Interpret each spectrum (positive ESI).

{"spectrum": "S1", "precursor": 386.2387, "z": "1+", "ions": [[85.029, 47, "C4H5O2+"], [85.065, 80, "C5H9O+"], [87.044, 379, "C4H7O2+"], [89.060, 578, "C4H9O2+"], [95.086, 377, "C7H11+"], [103.039, 999, "C4H7O3+"], [107.070, 62, "C4H11O3+"], [107.085, 54, "C8H11+"], [113.060, 211, "C6H9O2+"], [119.086, 102, "C9H11+"], [123.080, 246, "C8H11O+"], [131.071, 142, "C6H11O3+"], [133.086, 686, "C6H13O3+"], [135.117, 90, "C10H15+"], [140.068, 49], [147.065, 186, "C6H11O4+"], [147.117, 57, "C11H15+"], [149.096, 237, "C10H13O+"], [161.132, 118, "C12H17+"], [163.096, 32], [165.127, 73, "C11H17O+"], [175.097, 114, "C8H15O4+"], [177.112, 172, "C8H17O4+"], [179.143, 58, "C12H19O+"], [189.128, 192, "C13H17O+ loss of C3H19NO8"], [191.091, 90, "C8H15O5+ loss of C8H21NO4"], [207.122, 79, "C9H19O5+ loss of C7H17NO4"], [207.138, 580, "C13H19O2+ loss of C3H17NO7"], [221.138, 53, "C10H21O5+ loss of C6H15NO4"], [235.117, 163], [254.150, 211], [295.176, 58, "C13H27O7+ loss of C3H9NO2"], [313.185, 77, "C13H29O8+ loss of C3H7NO"], [323.170, 81, "C14H27O8+ loss of C2H9NO"], [341.181, 935, "C14H29O9+ loss of C2H7N"], [342.184, 123]]}
Ion C16H36NO9+, likely [M+NH4]+ of C16H32O9; structure open. RT = 2.5 min

{"spectrum": "S2", "precursor": 404.2269, "z": "1+", "ions": [[81.070, 36], [85.028, 580, "C4H5O2+"], [87.044, 424, "C4H7O2+"], [89.060, 101, "C4H9O2+"], [103.039, 27], [109.101, 88, "C8H13+"], [113.059, 45, "C6H9O2+"], [121.101, 56, "C9H13+"], [123.117, 999, "C9H15+"], [124.120, 41], [125.060, 45, "C7H9O2+"], [131.070, 69, "C6H11O3+"], [133.086, 52, "C6H13O3+"], [145.101, 43, "C11H13+"], [147.117, 130, "C11H15+"], [149.096, 91, "C10H13O+"], [165.127, 26], [175.096, 45, "C8H15O4+"], [189.127, 228, "C13H17O+"], [207.138, 718, "C13H19O2+ loss of C6H15NO6"], [208.141, 63], [225.148, 206, "C13H21O3+ loss of C6H13NO5"], [351.201, 34], [388.156, 27]]}
Ion C19H34NO8+, likely [M+NH4]+ of C19H30O8; structure open. Likely class: Prenol lipids. RT = 2.4 min.
Structure candidates for C19H30O8 [M+NH4]+, most likely first: CC(=O)C=C(O)C1=C(C)CC(OC2OC(CO)C(O)C(O)C2O)CC1(C)C 0.23; CC(=O)C=CC12OC1(C)CC(OC1OC(CO)C(O)C(O)C1O)CC2(C)C 0.08; Sonchuionoside C, CC(=O)C=CC1=C(C)C(O)C(OC2OC(CO)C(O)C(O)C2O)CC1(C)C 0.06; Citroside A, CC(=O)C=C=C1C(C)(C)CC(O)CC1(C)OC1OC(CO)C(O)C(O)C1O 0.04; not listed 0.59

{"spectrum": "S3", "precursor": 189.1274, "z": "1+", "ions": [[69.033, 26, "C4H5O+ loss of C9H12"], [81.070, 23, "C6H9+ loss of C7H8O"], [83.086, 27, "C6H11+ loss of C7H6O"], [93.070, 17, "C7H9+ loss of C6H8O"], [97.101, 60, "C7H13+ loss of C6H4O"], [105.070, 33, "C8H9+ loss of C5H8O"], [107.085, 29, "C8H11+ loss of C5H6O"], [114.971, 28], [115.970, 20], [119.086, 54, "C9H11+ loss of C4H6O"], [121.966, 31], [124.084, 48], [125.096, 77, "C8H13O+ loss of C5H4"], [131.086, 28, "C10H11+ loss of C3H6O"], [135.080, 18, "C9H11O+ loss of C4H6"], [137.987, 55], [138.986, 46], [143.086, 23, "C11H11+ loss of C2H6O"], [145.101, 115, "C11H13+ loss of C2H4O"], [147.080, 34, "C10H11O+ loss of C3H6"], [147.117, 91, "C11H15+ loss of C2H2O"], [148.018, 61], [148.977, 20], [149.023, 168], [153.091, 22], [156.093, 107, "C12H12+•"], [159.117, 76, "C12H15+ loss of CH2O"], [161.097, 18, "C11H13O+ loss of C2H4"], [161.132, 22, "C12H17+ loss of CO"], [165.982, 143], [166.029, 183], [166.982, 95], [171.117, 391, "C13H15+ loss of H2O"], [172.120, 33], [174.104, 34], [189.127, 999, "C13H17O+ (precursor)"]]}
Ion formula C13H17O+; adduct and structure open. RT = 2.5 min

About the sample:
Source given for the study: built environment
MS platform: Q Exactive
Run details: extract: 50% ethanol; surface location: ancient_lab_1055A_doorhandle; material: metal surface swab; method: C18 positive ESI Q Exactive Plus; setting: research building
Data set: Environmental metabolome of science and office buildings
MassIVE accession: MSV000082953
